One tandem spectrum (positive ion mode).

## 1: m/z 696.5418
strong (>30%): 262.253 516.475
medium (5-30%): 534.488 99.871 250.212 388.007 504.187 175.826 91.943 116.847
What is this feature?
C40H74NO8+; most likely C40H73NO8 as [M+H]+. No structure assigned. Class: Sphingolipids.
Peaks:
- 262.253 C18H32N+
- 534.488 C34H64NO3+ (C6H10O5 lost)

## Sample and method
Source: Homo sapiens
MS platform: Thermo Q Exactive Orbitrap
Study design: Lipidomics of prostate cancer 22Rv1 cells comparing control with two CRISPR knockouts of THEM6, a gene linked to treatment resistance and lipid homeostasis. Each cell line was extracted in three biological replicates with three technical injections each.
Genotype: THEM6 knockout 1 (CRISPR)
Strain: 22Rv1
Material: prostate cancer cells
Extract: butanol-methanol 1:1
This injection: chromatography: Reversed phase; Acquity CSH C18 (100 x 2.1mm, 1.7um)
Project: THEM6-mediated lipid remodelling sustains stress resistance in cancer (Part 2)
